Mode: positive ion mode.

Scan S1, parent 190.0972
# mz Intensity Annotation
66.034 112 C4H4N+
84.044 210 C4H6NO+
86.060 14
107.060 470 C6H7N2+ loss of C4H5NO
108.056 20 C5H6N3+ loss of C5H6O
118.950 17
120.949 17
120.965 21
121.973 30
122.964 57
123.972 84
124.017 14
125.071 436 C6H9N2O+ loss of C4H3N
130.025 22
130.050 20
138.959 16
148.087 134 C8H10N3+ loss of C2H2O
149.071 26 C8H9N2O+ loss of C2H3N
149.082 26
150.055 33
167.962 24
190.097 999 C10H12N3O+ precursor
Interpretation: C10H12N3O+; most likely C10H11N3O as [M+H]+. No structure assigned. RT 6.5 min.
Possible structures for C10H11N3O [M+H]+ (probability): Cc1cc(C)n2c(=O)cc(C)nc2n1 (in silico): 20% | not listed: 80%

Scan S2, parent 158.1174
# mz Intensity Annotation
56.050 208 C3H6N+
57.070 145 C4H9+
58.065 33
69.070 165 C5H9+ loss of C3H7NO2
70.065 131 C4H8N+ loss of C4H8O2
72.081 259 C4H10N+ loss of C4H6O2
73.971 26
76.011 26
86.096 441 C5H12N+ loss of C3H4O2
98.060 51 C5H8NO+ loss of C3H8O
99.081 173 C6H11O+ loss of C2H5NO
100.076 167 C5H10NO+ loss of C3H6O
102.055 152 C4H8NO2+ loss of C4H8
102.091 480 C5H12NO+ loss of C3H4O
112.112 999 C7H14N+ loss of CH2O2
113.115 32
114.091 31
116.046 28
116.071 159 C5H10NO2+ loss of C3H6
118.086 38
130.123 35
158.118 230 C8H16NO2+ precursor
Interpretation: C8H16NO2+; most likely C8H15NO2 as [M+H]+. No structure assigned. RT 6.7 min.

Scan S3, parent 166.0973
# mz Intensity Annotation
74.024 40
83.061 21
84.044 38
120.081 327
124.087 999 C6H10N3+ loss of C2H2O
125.071 96 C6H9N2O+ loss of C2H3N
125.082 36
125.090 24
126.066 24
148.087 25
149.071 57 C8H9N2O+ loss of NH3
166.098 341 C8H12N3O+ precursor
Interpretation: Ion formula C8H12N3O+; adduct and structure open. RT 6.8 min.

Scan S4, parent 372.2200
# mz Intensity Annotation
55.986 53
69.070 49 C5H9+
73.029 842 C3H5O2+
87.044 62 C4H7O2+
89.060 999 C4H9O2+
133.086 934 C6H13O3+
152.153 60
177.112 264 C8H17O4+
205.108 80
248.992 63
304.235 64
327.202 143 C14H31O8+ loss of CH3NO
365.676 67
Interpretation: C15H34NO9+; most likely C15H30O9 as [M+NH4]+. No structure assigned. Likely class: Carboxylic acids and derivatives. RT 6.6 min.
Possible structures for C15H30O9 [M+NH4]+ (probability): O=COCCOCCOCCOCCOCCOCCOCCO (in silico): 22% | O=C(O)CCOCCOCCOCCOCCOCCOCCO: 5% | not listed: 73%

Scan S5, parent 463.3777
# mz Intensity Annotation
57.070 335 C4H9+
69.070 192 C5H9+
71.086 313 C5H11+
81.070 112 C6H9+
83.086 197 C6H11+
85.101 234 C6H13+
95.086 68 C7H11+
97.101 77 C7H13+
99.044 50 C5H7O2+
109.064 66 C7H9O+
109.101 54 C8H13+
123.080 71 C8H11O+
125.060 131 C7H9O2+
127.075 631 C7H11O2+
139.075 999 C8H11O2+
177.091 208 C11H13O2+
319.298 128
347.331 245 C24H43O+
373.309 46 C25H41O2+ loss of C4H10O2
417.372 191 C28H49O2+ loss of CH2O2
445.367 347 C29H49O3+ loss of H2O
463.378 462 C29H51O4+ precursor
Interpretation: Ion formula C29H51O4+; adduct and structure open. RT 6.2 min.

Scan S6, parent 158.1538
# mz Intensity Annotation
56.050 101 C3H6N+
57.070 88 C4H9+
60.045 38 C2H6NO+ loss of C7H14
69.070 73 C5H9+ loss of C4H11NO
70.065 83 C4H8N+ loss of C5H12O
72.081 302 C4H10N+ loss of C5H10O
76.933 22
86.097 252 C5H12N+ loss of C4H8O
95.085 21
99.080 118 C6H11O+ loss of C3H9N
100.076 132 C5H10NO+ loss of C4H10
102.055 120
102.091 406 C5H12NO+ loss of C4H8
105.079 22
112.112 633 C7H14N+ loss of C2H6O
113.115 37
116.071 27
116.107 24
117.960 26
118.086 106
130.122 44 C7H16NO+ loss of C2H4
158.154 999 C9H20NO+ precursor
Interpretation: Ion formula C9H20NO+; adduct and structure open. Possibly formed in the source. RT 6.3 min.

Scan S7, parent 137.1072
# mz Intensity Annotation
56.050 44 C3H6N+ loss of C5H7N
68.050 11 C4H6N+ loss of C4H7N
69.045 11 C3H5N2+ loss of C5H8
73.029 9
80.050 11 C5H6N+ loss of C3H7N
91.054 9 C7H7+ loss of CH6N2
94.065 13 C6H8N+ loss of C2H5N
95.060 53 C5H7N2+ loss of C3H6
96.044 32
96.056 9
96.081 55 C6H10N+ loss of C2H3N
97.076 30 C5H9N2+ loss of C3H4
109.076 81 C6H9N2+ loss of C2H4
110.060 10
110.071 26
110.079 8
111.055 48
119.060 32
120.056 12
121.076 11 C7H9N2+ loss of CH4
122.084 9 C7H10N2+•
137.107 999 C8H13N2+ precursor
Interpretation: Ion formula C8H13N2+; adduct and structure open. RT 6.0 min.

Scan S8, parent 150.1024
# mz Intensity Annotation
56.050 53 C3H6N+ loss of C5H6N2
62.982 22
68.050 89 C4H6N+ loss of C4H6N2
83.060 49 C4H7N2+ loss of C4H5N
89.060 56
100.024 22
102.055 15
104.053 23
108.055 54 C5H6N3+ loss of C3H6
108.080 18 C7H10N+ loss of CH2N2
109.076 397 C6H9N2+ loss of C2H3N
110.060 65
110.071 44 C5H8N3+ loss of C3H4
110.084 200
120.003 16
123.091 58 C7H11N2+ loss of HCN
126.066 20
128.019 60
133.032 24
133.076 153 C8H9N2+ loss of NH3
134.071 51 C7H8N3+ loss of CH4
150.102 999 C8H12N3+ precursor
Interpretation: Ion formula C8H12N3+; adduct and structure open. RT 7.0 min.

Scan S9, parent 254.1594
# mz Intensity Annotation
59.050 36
73.029 181 C3H5O2+
83.980 36
87.044 999 C4H7O2+
89.059 52 C4H9O2+
119.060 38
131.070 80 C6H11O3+
151.097 68 C6H15O4+
175.095 36
219.123 73 C10H19O5+ loss of H2O + NH3
Interpretation: Ion formula C10H24NO6+; adduct and structure open. RT 6.5 min.

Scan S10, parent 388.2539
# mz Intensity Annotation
56.055 37
78.046 42
80.871 46
89.060 999 C4H9O2+ from *CCOCCO
133.086 701 C6H13O3+ from *CCOCCOCCO
177.112 119 C8H17O4+ from *CCOCCOCCOCCO
371.228 231 C16H35O9+ loss of NH3
Interpretation: Octaethylene glycol, OCCOCCOCCOCCOCCOCCOCCOCCO; C16H34O9, [M+NH4]+. No standard was run. Likely class: Organooxygen compounds. RT 6.5 min.
Possible structures for C16H34O9 [M+NH4]+ (probability): Octaethylene glycol, OCCOCCOCCOCCOCCOCCOCCOCCO: 90% | not listed: 10%

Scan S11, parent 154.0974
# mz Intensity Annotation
59.061 154 C2H7N2+ loss of C5H5NO
70.065 118 C4H8N+ loss of C3H4N2O
89.002 91
95.060 105 C5H7N2+ loss of C2H5NO
96.044 73 C5H6NO+ loss of C2H6N2
98.007 84
99.006 63
108.081 245
109.076 88 C6H9N2+ loss of CH3NO
110.071 60 C5H8N3+ loss of C2H4O
111.067 76
112.051 122 C4H6N3O+ loss of C3H6
112.076 77 C6H10NO+ loss of CH2N2
112.087 215 C5H10N3+ loss of C2H2O
113.071 120 C5H9N2O+ loss of C2H3N
113.107 90
125.082 61
126.066 903 C5H8N3O+ loss of C2H4
136.049 120
136.087 143 C7H10N3+ loss of H2O
137.071 78 C7H9N2O+ loss of NH3
154.097 999 C7H12N3O+ precursor
Interpretation: C7H12N3O+; most likely C7H11N3O as [M+H]+. No structure assigned. RT 6.0 min.
Possible structures for C7H11N3O [M+H]+ (probability): N-Acetylhistamine, CC(=O)NCCc1c[nH]cn1: 23% | not listed: 77%

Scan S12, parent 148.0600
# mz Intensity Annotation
56.050 25
64.928 96
74.006 72
84.044 999 C4H6NO+ loss of CH2O2 + H2O
84.081 70
85.048 43
102.055 301 C4H8NO2+ loss of CH2O2
105.070 292
105.954 27
108.056 20
120.011 88
123.964 368
124.968 39
130.050 356 C5H8NO3+ loss of H2O
130.086 36
131.054 36
148.061 68 C5H10NO4+ precursor
Interpretation: glutamic acid, NC(CCC(=O)O)C(=O)O; C5H9NO4, [M+H]+. No standard was run. Likely class: Carboxylic acids and derivatives. RT 6.0 min.
Possible structures for C5H9NO4 [M+H]+ (probability): glutamic acid, NC(CCC(=O)O)C(=O)O: 94% | not listed: 6%

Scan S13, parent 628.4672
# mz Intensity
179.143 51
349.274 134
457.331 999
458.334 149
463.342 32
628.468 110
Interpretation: No annotation. RT 6.2 min.

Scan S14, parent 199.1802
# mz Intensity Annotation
53.951 41
56.047 40
59.887 52
65.901 47
71.086 45 C5H11+
74.097 999 C4H12N+
78.025 53
100.075 378 C5H10NO+ loss of C6H13N
102.091 49 C5H12NO+ loss of C6H11N
104.088 44
111.092 54 C6H11N2+ loss of C5H12O
112.076 53 C6H10NO+ loss of C5H13N
139.086 108
154.012 57
154.159 51 C10H20N+ loss of CH3NO
157.071 64
158.154 433 C9H20NO+ loss of C2H3N
170.177 51
199.181 453 C11H23N2O+ precursor
Interpretation: Ion formula C11H23N2O+; adduct and structure open. RT 6.7 min.

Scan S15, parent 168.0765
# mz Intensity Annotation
59.061 47 C2H7N2+
89.060 68
109.040 36
121.084 81
124.087 36
125.082 143
126.022 34
126.066 307 C5H8N3O+ loss of C2H2O
127.050 70 C5H7N2O2+ loss of C2H3N
127.061 51
150.066 999 C7H8N3O+ loss of H2O
151.069 48
168.077 750 C7H10N3O2+ precursor
Interpretation: C7H10N3O2+; most likely C7H9N3O2 as [M+H]+. No structure assigned. RT 6.5 min.
Possible structures for C7H9N3O2 [M+H]+ (probability): N-(6-methoxypyrimidin-4-yl)acetamide, COc1cc(NC(C)=O)ncn1: 6% | CC(=O)c1c(N)nc(C)[nH]c1=O (in silico): 4% | N-(2-methyl-6-oxo-1H-pyrimidin-4-yl)acetamide, CC(=O)Nc1cc(=O)[nH]c(C)n1 (in silico): 3% | not listed: 87%

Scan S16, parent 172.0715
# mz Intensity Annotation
70.040 24
72.045 111 C3H6NO+
83.086 22
86.096 85
89.071 134 C3H9N2O+ loss of C3HNO2
100.112 36
113.035 23
130.061 999 C4H8N3O2+ loss of C2H2O
131.065 22
172.072 34 C6H10N3O3+ precursor
Interpretation: C6H10N3O3+; most likely C6H9N3O3 as [M+H]+. No structure assigned. RT 6.6 min.
Possible structures for C6H9N3O3 [M+H]+ (probability): 1-[2-(nitromethylidene)imidazolidin-1-yl]ethanone, CC(=O)N1CCNC1=C[N+](=O)[O-]: 11% | not listed: 89%

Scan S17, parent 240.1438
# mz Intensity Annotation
73.029 791 C3H5O2+
89.060 999 C4H9O2+
91.054 38
133.086 416 C6H13O3+
151.096 44 C6H15O4+ loss of C3H7NO2
175.986 27
177.112 40 C8H17O4+ loss of CH5NO2
195.123 451 C8H19O5+ loss of CH3NO
223.118 130 C9H19O6+ loss of NH3
Interpretation: Ion formula C9H22NO6+; adduct and structure open. Likely class: Carboxylic acids and derivatives. RT 6.8 min.

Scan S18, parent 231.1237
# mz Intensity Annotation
82.065 24 C5H8N+
83.060 82 C4H7N2+
84.045 16 C4H6NO+
107.060 151 C6H7N2+
116.071 17
118.950 10
121.973 42
123.972 42
124.086 12 C6H10N3+
125.071 39 C6H9N2O+
126.055 15
129.128 11
147.952 10
148.087 118 C8H10N3+ loss of C4H5NO
149.071 74 C8H9N2O+ loss of C4H6N2
150.066 192 C7H8N3O+ loss of C5H7N
151.825 10
165.963 39
167.963 41
189.114 13 C10H13N4+ loss of C2H2O
190.098 60 C10H12N3O+ loss of C2H3N
231.124 999 C12H15N4O+ precursor
Interpretation: Ion formula C12H15N4O+; adduct and structure open. RT 6.3 min.

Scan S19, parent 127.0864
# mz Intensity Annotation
55.055 59 C4H7+ loss of C2H4N2O
58.066 78 C3H8N+ loss of C3H3NO
59.061 703 C2H7N2+ loss of C4H4O
60.045 33 C2H6NO+ loss of C4H5N
68.050 194 C4H6N+ loss of C2H5NO
69.034 265 C4H5O+ loss of C2H6N2
70.065 98 C4H8N+ loss of C2H3NO
81.045 136 C4H5N2+ loss of C2H6O
82.065 767 C5H8N+ loss of CH3NO
84.044 81 C4H6NO+ loss of C2H5N
84.081 87 C5H10N+ loss of HNCO
85.040 683 C3H5N2O+ loss of C3H6
85.076 417 C4H9N2+ loss of C2H2O
86.060 138 C4H8NO+ loss of C2H3N
86.096 116
99.092 157 C5H11N2+ loss of CO
100.076 106 C5H10NO+ loss of HCN
108.011 83
109.029 113
109.076 63 C6H9N2+ loss of H2O
110.060 109 C6H8NO+ loss of NH3
127.087 999 C6H11N2O+ precursor
Interpretation: Ion formula C6H11N2O+; adduct and structure open. RT 5.8 min.

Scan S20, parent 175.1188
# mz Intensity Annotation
60.056 705
70.065 999 C4H8N+
72.081 73 C4H10N+
87.044 190
92.904 93
103.050 21
112.087 64 C5H10N3+ loss of CH5NO2
114.055 104
116.071 696 C5H10NO2+ loss of CH5N3
116.972 23
130.097 296 C5H12N3O+ loss of CH3NO
133.930 164
151.941 571
157.108 32 C6H13N4O+ loss of H2O
158.092 189 C6H12N3O2+ loss of NH3
169.952 64
175.119 976 C6H15N4O2+ precursor
Interpretation: C6H14N4O2, [M+H]+: Arginine or an isomer (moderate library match). N=C(N)NCCCC(N)C(=O)O. Class: Organic acids and derivatives / Carboxylic acids and derivatives. RT 6.4 min.

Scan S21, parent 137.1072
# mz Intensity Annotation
56.050 18 C3H6N+ loss of C5H7N
80.049 5 C5H6N+ loss of C3H7N
82.066 5 C5H8N+ loss of C3H5N
83.060 7 C4H7N2+ loss of C4H6
94.065 6 C6H8N+ loss of C2H5N
95.060 50 C5H7N2+ loss of C3H6
96.044 11
96.056 8
96.068 11
96.081 38 C6H10N+ loss of C2H3N
97.040 6
97.076 25 C5H9N2+ loss of C3H4
109.076 58 C6H9N2+ loss of C2H4
110.072 6
110.079 7
111.055 38
119.060 27
120.056 8
121.076 9 C7H9N2+ loss of CH4
122.084 6 C7H10N2+•
137.107 999 C8H13N2+ precursor
Interpretation: Ion formula C8H13N2+; adduct and structure open. RT 7.0 min.

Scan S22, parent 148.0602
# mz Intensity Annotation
56.050 26 C3H6N+ loss of C2H4O4
74.006 45
84.044 999 C4H6NO+ loss of CH2O2 + H2O
84.081 181
85.048 32
102.055 283 C4H8NO2+ loss of CH2O2
105.070 150
120.011 50
123.964 96
130.050 319 C5H8NO3+ loss of H2O
130.086 66
131.053 21
148.060 52 C5H10NO4+ precursor
Interpretation: [M+H]+ of glutamic acid (C5H9NO4); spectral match. NC(CCC(=O)O)C(=O)O. Belongs to Organic acids and derivatives / Carboxylic acids and derivatives. RT 6.6 min.

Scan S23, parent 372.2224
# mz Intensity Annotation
73.029 689 C3H5O2+
89.060 999 C4H9O2+
133.086 766 C6H13O3+
135.035 29
152.990 29
177.112 170 C8H17O4+
205.108 44
229.259 36
327.202 314 C14H31O8+ loss of CH3NO
355.198 48 C15H31O9+ loss of NH3
Interpretation: C15H34NO9+; most likely C15H30O9 as [M+NH4]+. No structure assigned. Likely class: Carboxylic acids and derivatives. RT 6.0 min.
Possible structures for C15H30O9 [M+NH4]+ (probability): O=COCCOCCOCCOCCOCCOCCOCCO (in silico): 22% | O=C(O)CCOCCOCCOCCOCCOCCOCCO: 5% | not listed: 73%

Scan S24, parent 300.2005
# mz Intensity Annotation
62.061 23
80.948 33
87.044 22
89.060 999 C4H9O2+ from *CCOCCO
133.086 506 C6H13O3+ from *CCOCCOCCO
177.112 160
184.888 46
228.075 21
282.277 23
283.174 435 C12H27O7+ loss of NH3
Interpretation: Hexaethylene glycol, OCCOCCOCCOCCOCCOCCO; C12H26O7, [M+NH4]+. No standard was run. Likely class: Organooxygen compounds. RT 5.9 min.
Possible structures for C12H26O7 [M+NH4]+ (probability): Hexaethylene glycol, OCCOCCOCCOCCOCCOCCO: 94% | not listed: 6%

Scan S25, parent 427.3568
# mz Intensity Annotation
67.055 142 C5H7+
69.070 141 C5H9+
81.070 475 C6H9+
83.086 135 C6H11+
95.086 283 C7H11+
97.065 999 C6H9O+
97.101 121 C7H13+
107.086 121 C8H11+
109.065 801 C7H9O+
109.101 497 C8H13+
119.086 115 C9H11+
121.101 103 C9H13+
123.080 103 C8H11O+
123.117 187 C9H15+
133.101 130 C10H13+
135.117 133 C10H15+
137.132 203 C10H17+
147.117 138 C11H15+
149.132 95 C11H17+
161.132 119 C12H17+
409.346 330 C29H45O+ loss of H2O
427.357 694 C29H47O2+ precursor
Interpretation: C29H47O2+; most likely C29H46O2 as [M+H]+. No structure assigned. Likely class: Steroids and steroid derivatives. RT 5.8 min.
Possible structures for C29H46O2 [M+H]+ (probability): CCC(C=CC(C)C1CCC2C3CCC4=CC(=O)CCC4(C)C3CCC12C)C(C)CO: 7% | C=CC(O)(CCC(C)C1CCC2C3CCC4=CC(=O)CCC4(C)C3CCC12C)C(C)C: 4% | not listed: 89%

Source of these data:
Source given for the study: environmental samples
Instrument: Q Exactive
Preparation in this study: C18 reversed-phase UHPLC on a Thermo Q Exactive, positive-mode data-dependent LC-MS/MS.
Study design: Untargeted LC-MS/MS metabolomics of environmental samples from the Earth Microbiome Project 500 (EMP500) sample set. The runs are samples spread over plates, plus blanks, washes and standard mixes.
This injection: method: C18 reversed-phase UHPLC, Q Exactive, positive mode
Title: EMP 500 Metabolomics
Tags: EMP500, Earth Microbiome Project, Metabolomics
